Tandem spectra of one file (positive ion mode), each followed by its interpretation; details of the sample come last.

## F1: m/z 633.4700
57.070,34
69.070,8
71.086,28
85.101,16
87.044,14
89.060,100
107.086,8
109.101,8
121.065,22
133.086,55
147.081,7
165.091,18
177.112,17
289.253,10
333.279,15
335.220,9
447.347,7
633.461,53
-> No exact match. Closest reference: Nonoxynol-9, CCCCCCCCCc1ccc(OCCOCCOCCOCCOCCOCCOCCOCCOCCO)cc1 ([M+NH4]+ 634.4525), shifted by -0.9840 (+HN -O). That gives C33H61NO9 ([M+NH4]+). The formula is firmer than the structure. Retention time: 297 s.
Assigned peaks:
- m/z 57.070 C4H9+
- m/z 71.086 C5H11+
- m/z 85.101 C6H13+
- m/z 87.044 C4H7O2+
- m/z 121.065 C8H9O+
- m/z 147.081 C10H11O+
- m/z 165.091 C10H13O2+

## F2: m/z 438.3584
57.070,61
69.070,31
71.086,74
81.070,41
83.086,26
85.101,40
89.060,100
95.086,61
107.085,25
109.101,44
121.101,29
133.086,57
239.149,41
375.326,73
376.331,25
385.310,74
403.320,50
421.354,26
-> The ion is C26H48NO4+. Confidence 0.98. Retention time: 313 s.
Assigned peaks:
- m/z 57.070 C4H9+
- m/z 69.070 C5H9+
- m/z 71.086 C5H11+
- m/z 81.070 C6H9+
- m/z 83.086 C6H11+
- m/z 85.101 C6H13+
- m/z 95.086 C7H11+
- m/z 107.085 C8H11+
- m/z 109.101 C8H13+
- m/z 121.101 C9H13+
- m/z 375.326 C25H43O2+ loss of CH5NO2
- m/z 385.310 C26H41O2+ loss of 2 H2O + NH3
- m/z 403.320 C26H43O3+ loss of H2O + NH3
- m/z 421.354 C26H47NO3+•

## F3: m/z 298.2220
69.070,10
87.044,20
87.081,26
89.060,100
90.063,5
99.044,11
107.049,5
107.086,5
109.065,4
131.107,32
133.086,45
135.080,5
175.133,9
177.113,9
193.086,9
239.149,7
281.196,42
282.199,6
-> C13H32NO6+; most likely C13H28O6 as [M+NH4]+. No structure assigned. Confidence 0.99. Retention time: 135 s.
Assigned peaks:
- m/z 69.070 C5H9+
- m/z 87.044 C4H7O2+
- m/z 87.081 C5H11O+
- m/z 89.060 C4H9O2+
- m/z 99.044 C5H7O2+ loss of C8H25NO4
- m/z 107.049 C7H7O+ loss of C6H25NO5
- m/z 107.086 C8H11+ loss of C5H21NO6
- m/z 109.065 C7H9O+ loss of C6H23NO5
- m/z 131.107 C7H15O2+ loss of C6H17NO4
- m/z 133.086 C6H13O3+ loss of C7H19NO3
- m/z 135.080 C9H11O+ loss of C4H21NO5
- m/z 239.149 C10H23O6+ loss of C3H9N
- m/z 281.196 C13H29O6+ loss of NH3

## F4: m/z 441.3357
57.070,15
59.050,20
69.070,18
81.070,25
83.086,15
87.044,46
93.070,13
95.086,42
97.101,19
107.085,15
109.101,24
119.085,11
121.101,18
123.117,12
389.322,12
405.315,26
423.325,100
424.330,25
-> The ion is C29H45O3+. Confidence 1.00. Retention time: 333 s.
Assigned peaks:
- m/z 57.070 C4H9+
- m/z 59.050 C3H7O+
- m/z 69.070 C5H9+
- m/z 81.070 C6H9+
- m/z 83.086 C6H11+
- m/z 87.044 C4H7O2+
- m/z 93.070 C7H9+
- m/z 95.086 C7H11+
- m/z 97.101 C7H13+
- m/z 107.085 C8H11+
- m/z 109.101 C8H13+
- m/z 119.085 C9H11+
- m/z 121.101 C9H13+
- m/z 123.117 C9H15+
- m/z 405.315 C29H41O+ loss of 2 H2O
- m/z 423.325 C29H43O2+ loss of H2O

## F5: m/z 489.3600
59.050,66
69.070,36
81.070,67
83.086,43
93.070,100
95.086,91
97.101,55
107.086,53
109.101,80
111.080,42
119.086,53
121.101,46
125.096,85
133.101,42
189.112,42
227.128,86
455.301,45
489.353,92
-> Not annotated. Retention time: 240 s.

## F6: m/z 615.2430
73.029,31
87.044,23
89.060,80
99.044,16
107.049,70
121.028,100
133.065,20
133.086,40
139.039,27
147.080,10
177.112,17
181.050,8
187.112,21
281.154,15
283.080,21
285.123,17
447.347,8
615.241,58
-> C30H40NaO12+; most likely C30H40O12 as [M+Na]+. No structure assigned. Confidence 0.90. Retention time: 158 s.
Assigned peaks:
- m/z 73.029 C3H5O2+
- m/z 87.044 C4H7O2+
- m/z 89.060 C4H9O2+
- m/z 99.044 C5H7O2+
- m/z 107.049 C7H7O+
- m/z 121.028 C7H5O2+
- m/z 133.065 C9H9O+
- m/z 133.086 C6H13O3+
- m/z 139.039 C7H7O3+
- m/z 147.080 C10H11O+
- m/z 177.112 C8H17O4+
- m/z 181.050 C9H9O4+
- m/z 187.112 C13H15O+
- m/z 281.154 C19H21O2+
- m/z 615.241 C30H40NaO12+ (precursor)

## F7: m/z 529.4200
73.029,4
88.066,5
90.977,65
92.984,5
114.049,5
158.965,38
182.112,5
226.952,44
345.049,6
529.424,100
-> Unassigned. Retention time: 396 s.

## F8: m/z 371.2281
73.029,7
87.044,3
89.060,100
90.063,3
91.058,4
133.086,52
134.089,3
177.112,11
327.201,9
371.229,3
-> The ion is C16H35O9+. Likely class: Organooxygen compounds. Confidence 0.99. Retention time: 516 s.
Assigned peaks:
- m/z 73.029 C3H5O2+
- m/z 89.060 C4H9O2+
- m/z 133.086 C6H13O3+
- m/z 177.112 C8H17O4+ loss of C8H18O5
- m/z 327.201 C14H31O8+ loss of C2H4O
- m/z 371.229 C16H35O9+ (precursor)

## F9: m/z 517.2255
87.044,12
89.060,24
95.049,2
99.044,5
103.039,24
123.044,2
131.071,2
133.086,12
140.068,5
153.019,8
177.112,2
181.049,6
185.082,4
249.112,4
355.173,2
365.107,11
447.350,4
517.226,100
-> C22H38NaO12+; most likely C22H38O12 as [M+Na]+. No structure assigned. Confidence 0.90. Retention time: 124 s.
Assigned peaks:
- m/z 87.044 C4H7O2+
- m/z 89.060 C4H9O2+
- m/z 95.049 C6H7O+
- m/z 99.044 C5H7O2+
- m/z 103.039 C4H7O3+
- m/z 123.044 C7H7O2+
- m/z 131.071 C6H11O3+
- m/z 133.086 C6H13O3+
- m/z 153.019 C7H5O4+
- m/z 177.112 C8H17O4+
- m/z 181.049 C9H9O4+
- m/z 185.082 C9H13O4+
- m/z 249.112 C14H17O4+
- m/z 355.173 C16H28NaO7+ loss of C6H10O5
- m/z 517.226 C22H38NaO12+ (precursor)

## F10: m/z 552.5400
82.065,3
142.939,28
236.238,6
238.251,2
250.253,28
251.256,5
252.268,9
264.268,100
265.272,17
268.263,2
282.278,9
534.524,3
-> Lipid Cer 35:1;O2 (C35H69NO3, [M+H]+); chains and positions are not fixed. Confidence 0.98. Retention time: 446 s.
Assigned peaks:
- m/z 236.238 C16H30N+
- m/z 250.253 C17H32N+
- m/z 252.268 C17H34N+
- m/z 264.268 C18H34N+

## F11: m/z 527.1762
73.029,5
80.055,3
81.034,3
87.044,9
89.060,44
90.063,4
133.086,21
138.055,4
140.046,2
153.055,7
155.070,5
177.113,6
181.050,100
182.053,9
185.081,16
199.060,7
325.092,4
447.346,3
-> C24H31O13+; most likely C24H30O13 as [M+H]+. No structure assigned. Likely class: Tannins. Confidence 0.97. Retention time: 146 s.
Chance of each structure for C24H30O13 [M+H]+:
- COc1cc(C(=O)OCC2OC(Oc3cc(OC)c(OC)c(OC)c3)C(O)C(O)C2O)cc(OC)c1O (10%)
- COc1cc(OC)c(OC2OC(COC(=O)c3cc(OC)c(O)c(OC)c3)C(O)C(O)C2O)c(OC)c1 (in silico) (4%)
- not listed (86%)
Assigned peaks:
- m/z 73.029 C3H5O2+
- m/z 87.044 C4H7O2+
- m/z 89.060 C4H9O2+
- m/z 133.086 C6H13O3+
- m/z 153.055 C8H9O3+
- m/z 155.070 C8H11O3+
- m/z 177.113 C8H17O4+
- m/z 181.050 C9H9O4+
- m/z 185.081 C9H13O4+
- m/z 199.060 C9H11O5+

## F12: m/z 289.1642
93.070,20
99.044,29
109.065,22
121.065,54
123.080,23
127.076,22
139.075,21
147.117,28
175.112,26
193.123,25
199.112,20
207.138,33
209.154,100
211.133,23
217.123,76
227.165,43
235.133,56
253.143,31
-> C14H25O6+; most likely C14H24O6 as [M+H]+. No structure assigned. Confidence 0.94. Retention time: 124 s.
Chance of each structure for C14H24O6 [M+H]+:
- 3,10-dihydroxy-4,9-dimethyldodec-6-enedioic acid, CC(CC=CCC(C)C(O)CC(=O)O)C(O)CC(=O)O (20%)
- not listed (80%)
Assigned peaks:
- m/z 93.070 C7H9+ loss of C7H16O6
- m/z 99.044 C5H7O2+ loss of C9H18O4
- m/z 109.065 C7H9O+ loss of C7H16O5
- m/z 121.065 C8H9O+ loss of C6H16O5
- m/z 123.080 C8H11O+ loss of C6H14O5
- m/z 127.076 C7H11O2+ loss of C7H14O4
- m/z 139.075 C8H11O2+ loss of C6H14O4
- m/z 147.117 C11H15+ loss of C3H10O6
- m/z 175.112 C12H15O+ loss of C2H10O5
- m/z 193.123 C12H17O2+ loss of C2H8O4
- m/z 199.112 C14H15O+ loss of H10O5
- m/z 207.138 C13H19O2+ loss of CH6O4
- m/z 209.154 C13H21O2+ loss of CH4O4
- m/z 211.133 C12H19O3+ loss of C2H6O3
- m/z 217.123 C14H17O2+ loss of H8O4
- m/z 227.165 C13H23O3+ loss of CH2O3
- m/z 235.133 C14H19O3+ loss of 3 H2O
- m/z 253.143 C14H21O4+ loss of 2 H2O

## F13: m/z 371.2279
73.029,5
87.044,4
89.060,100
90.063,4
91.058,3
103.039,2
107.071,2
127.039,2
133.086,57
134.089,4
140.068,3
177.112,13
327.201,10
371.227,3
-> The ion is C16H35O9+. Likely class: Organooxygen compounds. Confidence 0.99. Retention time: 76 s.
Assigned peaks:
- m/z 73.029 C3H5O2+
- m/z 87.044 C4H7O2+
- m/z 89.060 C4H9O2+
- m/z 133.086 C6H13O3+
- m/z 177.112 C8H17O4+ loss of C8H18O5
- m/z 327.201 C14H31O8+ loss of C2H4O
- m/z 371.227 C16H35O9+ (precursor)

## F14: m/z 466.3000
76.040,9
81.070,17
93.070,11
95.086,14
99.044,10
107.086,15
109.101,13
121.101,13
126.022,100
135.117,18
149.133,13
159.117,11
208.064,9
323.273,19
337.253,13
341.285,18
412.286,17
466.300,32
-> The ion is C26H44NO4S+. Likely class: Steroids and steroid derivatives. Confidence 1.00. Retention time: 181 s.
Assigned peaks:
- m/z 76.040 C2H6NO2+
- m/z 81.070 C6H9+
- m/z 93.070 C7H9+
- m/z 95.086 C7H11+
- m/z 99.044 C5H7O2+
- m/z 107.086 C8H11+
- m/z 109.101 C8H13+
- m/z 121.101 C9H13+
- m/z 126.022 C2H8NO3S+
- m/z 135.117 C10H15+
- m/z 149.133 C11H17+
- m/z 159.117 C12H15+
- m/z 208.064 C7H14NO4S+
- m/z 323.273 C24H35+ loss of C2H9NO4S
- m/z 337.253 C24H33O+ loss of C2H11NO3S
- m/z 341.285 C24H37O+ loss of C2H7NO3S
- m/z 466.300 C26H44NO4S+ (precursor)

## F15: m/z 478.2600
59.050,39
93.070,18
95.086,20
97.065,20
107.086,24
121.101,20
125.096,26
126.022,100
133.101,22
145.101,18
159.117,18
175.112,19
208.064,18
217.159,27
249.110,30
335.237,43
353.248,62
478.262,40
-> C26H40NO5S+; most likely C26H39NO5S as [M+H]+. No structure assigned. Likely class: Steroids and steroid derivatives. Confidence 0.85. Retention time: 191 s.
Chance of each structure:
- CC(CCC(=O)NCCS(=O)(=O)O)C1CCC2C3C=CC4=CC(=O)CCC4(C)C3CCC12C as [M+H]+ (in silico) (16%)
- CC(CCC(=O)NCCS(=O)(=O)O)C1CCC2C3C(O)CC4=CC(=O)CCC4(C)C3CCC12C as [M+H-H2O]+ (5%)
- not listed (79%)
Assigned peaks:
- m/z 59.050 C3H7O+
- m/z 93.070 C7H9+
- m/z 95.086 C7H11+
- m/z 97.065 C6H9O+
- m/z 107.086 C8H11+
- m/z 121.101 C9H13+
- m/z 125.096 C8H13O+
- m/z 126.022 C2H8NO3S+
- m/z 133.101 C10H13+
- m/z 145.101 C11H13+
- m/z 159.117 C12H15+
- m/z 175.112 C12H15O+
- m/z 208.064 C7H14NO4S+
- m/z 217.159 C15H21O+
- m/z 335.237 C24H31O+ loss of C2H9NO4S
- m/z 353.248 C24H33O2+ loss of C2H7NO3S
- m/z 478.262 C26H40NO5S+ (precursor)

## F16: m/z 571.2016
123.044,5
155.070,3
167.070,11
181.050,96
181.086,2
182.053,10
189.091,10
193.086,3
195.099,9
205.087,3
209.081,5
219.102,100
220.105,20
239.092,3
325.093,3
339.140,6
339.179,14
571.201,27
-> C26H35O14+; most likely C26H34O14 as [M+H]+. No structure assigned. Confidence 0.95. Retention time: 117 s.
Assigned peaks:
- m/z 123.044 C7H7O2+
- m/z 167.070 C9H11O3+
- m/z 181.050 C9H9O4+
- m/z 189.091 C12H13O2+
- m/z 209.081 C11H13O4+
- m/z 219.102 C13H15O3+
- m/z 339.179 C18H27O6+
- m/z 571.201 C26H35O14+ (precursor)

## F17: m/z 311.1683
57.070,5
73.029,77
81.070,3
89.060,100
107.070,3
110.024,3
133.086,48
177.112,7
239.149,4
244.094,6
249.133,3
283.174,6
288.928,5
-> C13H27O8+; most likely C13H26O8 as [M+H]+. No structure assigned. Likely class: Carboxylic acids and derivatives. Confidence 0.98. Retention time: 532 s.
Chance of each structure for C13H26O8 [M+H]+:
- O=COCCOCCOCCOCCOCCOCCO (50%)
- O=C(O)CCOCCOCCOCCOCCOCCO (3%)
- not listed (47%)
Assigned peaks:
- m/z 57.070 C4H9+
- m/z 73.029 C3H5O2+
- m/z 89.060 C4H9O2+
- m/z 133.086 C6H13O3+ loss of C7H14O5
- m/z 177.112 C8H17O4+ loss of C5H10O4
- m/z 239.149 C10H23O6+ loss of C3H4O2
- m/z 283.174 C12H27O7+ loss of CO

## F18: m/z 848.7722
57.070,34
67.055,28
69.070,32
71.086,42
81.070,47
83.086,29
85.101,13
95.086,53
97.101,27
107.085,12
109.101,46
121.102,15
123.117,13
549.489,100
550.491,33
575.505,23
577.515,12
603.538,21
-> Lipid: TG 50:2 (C53H98O6, [M+NH4]+). Retention time: 368 s.
Assigned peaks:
- m/z 57.070 C4H9+
- m/z 67.055 C5H7+
- m/z 69.070 C5H9+
- m/z 71.086 C5H11+
- m/z 81.070 C6H9+
- m/z 83.086 C6H11+
- m/z 85.101 C6H13+
- m/z 95.086 C7H11+
- m/z 97.101 C7H13+
- m/z 107.085 C8H11+
- m/z 109.101 C8H13+
- m/z 121.102 C9H13+
- m/z 123.117 C9H15+
- m/z 549.489 C35H65O4+
- m/z 575.505 C37H67O4+
- m/z 603.538 C39H71O4+

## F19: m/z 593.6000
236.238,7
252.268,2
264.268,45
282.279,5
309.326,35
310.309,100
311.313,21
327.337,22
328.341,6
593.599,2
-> C38H77N2O2+; most likely C38H76N2O2 as [M+H]+. No structure assigned. Confidence 0.97. Retention time: 422 s.
Chance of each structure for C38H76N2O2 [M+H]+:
- CCCCCCCCCCCCCCCCCC(=O)NCCNC(=O)CCCCCCCCCCCCCCCCC (43%)
- N-(2-aminoethyl)-N-octadecanoyloctadecanamide, CCCCCCCCCCCCCCCCCC(=O)N(CCN)C(=O)CCCCCCCCCCCCCCCCC (12%)
- not listed (45%)
Assigned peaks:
- m/z 236.238 C16H30N+
- m/z 264.268 C18H34N+
- m/z 282.279 C18H36NO+
- m/z 309.326 C20H41N2+
- m/z 310.309 C20H40NO+
- m/z 327.337 C20H43N2O+
- m/z 593.599 C38H77N2O2+ (precursor)

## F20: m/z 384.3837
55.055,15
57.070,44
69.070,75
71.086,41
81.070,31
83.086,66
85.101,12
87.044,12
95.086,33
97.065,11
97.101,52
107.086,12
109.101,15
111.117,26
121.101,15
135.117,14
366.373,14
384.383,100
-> The ion is C24H50NO2+. Likely class: Fatty Acyls. Confidence 0.93. Retention time: 369 s.
Assigned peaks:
- m/z 55.055 C4H7+
- m/z 57.070 C4H9+
- m/z 69.070 C5H9+
- m/z 71.086 C5H11+
- m/z 81.070 C6H9+
- m/z 83.086 C6H11+
- m/z 85.101 C6H13+
- m/z 87.044 C4H7O2+
- m/z 95.086 C7H11+
- m/z 97.065 C6H9O+
- m/z 97.101 C7H13+
- m/z 107.086 C8H11+
- m/z 109.101 C8H13+
- m/z 111.117 C8H15+
- m/z 121.101 C9H13+
- m/z 135.117 C10H15+
- m/z 366.373 C24H48NO+ loss of H2O
- m/z 384.383 C24H50NO2+ (precursor)

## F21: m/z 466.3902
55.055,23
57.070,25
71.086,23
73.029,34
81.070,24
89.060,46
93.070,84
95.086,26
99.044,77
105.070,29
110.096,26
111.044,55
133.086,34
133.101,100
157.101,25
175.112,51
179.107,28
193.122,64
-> The ion is C28H52NO4+. Confidence 0.96. Retention time: 351 s.
Assigned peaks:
- m/z 55.055 C4H7+
- m/z 57.070 C4H9+
- m/z 71.086 C5H11+
- m/z 73.029 C3H5O2+
- m/z 81.070 C6H9+
- m/z 93.070 C7H9+
- m/z 95.086 C7H11+
- m/z 99.044 C5H7O2+
- m/z 105.070 C8H9+
- m/z 111.044 C6H7O2+
- m/z 133.101 C10H13+
- m/z 157.101 C12H13+
- m/z 175.112 C12H15O+
- m/z 179.107 C11H15O2+
- m/z 193.122 C12H17O2+

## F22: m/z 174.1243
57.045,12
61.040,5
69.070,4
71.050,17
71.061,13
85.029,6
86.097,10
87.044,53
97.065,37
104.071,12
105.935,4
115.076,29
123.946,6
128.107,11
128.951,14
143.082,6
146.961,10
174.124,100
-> C7H16N3O2+; most likely C7H15N3O2 as [M+H]+. No structure assigned. Confidence 0.94. Retention time: 24 s.
Chance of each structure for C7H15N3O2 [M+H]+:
- CN=C(NC)NCCCC(=O)O (in silico) (22%)
- not listed (78%)
Assigned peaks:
- m/z 57.045 C2H5N2+ loss of C5H11NO2
- m/z 69.070 C5H9+ loss of C2H7N3O2
- m/z 71.050 C4H7O+ loss of C3H9N3O
- m/z 71.061 C3H7N2+ loss of C4H9NO2
- m/z 85.029 C4H5O2+ loss of C3H11N3
- m/z 86.097 C5H12N+ loss of C2H4N2O2
- m/z 87.044 C4H7O2+ loss of C3H9N3
- m/z 97.065 C6H9O+ loss of CH7N3O
- m/z 104.071 C4H10NO2+ loss of C3H6N2
- m/z 115.076 C6H11O2+ loss of CH5N3
- m/z 143.082 C6H11N2O2+ loss of CH5N
- m/z 174.124 C7H16N3O2+ (precursor)

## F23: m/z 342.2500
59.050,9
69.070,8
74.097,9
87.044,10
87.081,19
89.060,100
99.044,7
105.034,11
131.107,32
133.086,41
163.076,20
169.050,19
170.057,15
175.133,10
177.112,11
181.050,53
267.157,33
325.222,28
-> C15H36NO7+; most likely C15H32O7 as [M+NH4]+. No structure assigned. Likely class: Organooxygen compounds. Confidence 0.98. Retention time: 140 s.
Chance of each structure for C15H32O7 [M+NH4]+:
- CCCOCCOCCOCCOCCOCCOCCO (38%)
- CC(C)OCCOCCOCCOCCOCCOCCO (4%)
- not listed (58%)
Assigned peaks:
- m/z 59.050 C3H7O+
- m/z 69.070 C5H9+
- m/z 87.044 C4H7O2+
- m/z 87.081 C5H11O+
- m/z 89.060 C4H9O2+
- m/z 99.044 C5H7O2+
- m/z 105.034 C7H5O+
- m/z 131.107 C7H15O2+
- m/z 133.086 C6H13O3+
- m/z 163.076 C10H11O2+ loss of C5H25NO5
- m/z 175.133 C9H19O3+ loss of C6H17NO4
- m/z 177.112 C8H17O4+ loss of C7H19NO3
- m/z 325.222 C15H33O7+ loss of NH3

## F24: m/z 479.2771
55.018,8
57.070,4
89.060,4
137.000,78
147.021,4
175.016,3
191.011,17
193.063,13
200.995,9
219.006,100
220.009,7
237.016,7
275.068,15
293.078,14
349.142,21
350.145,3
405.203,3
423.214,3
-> Unknown. Retention time: 280 s.

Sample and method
Organism or sample type: Homo sapiens
Mass spectrometer: Q Exactive
Material: feces
Time: day 6
Extract: ethanol-water (9:1)
Method: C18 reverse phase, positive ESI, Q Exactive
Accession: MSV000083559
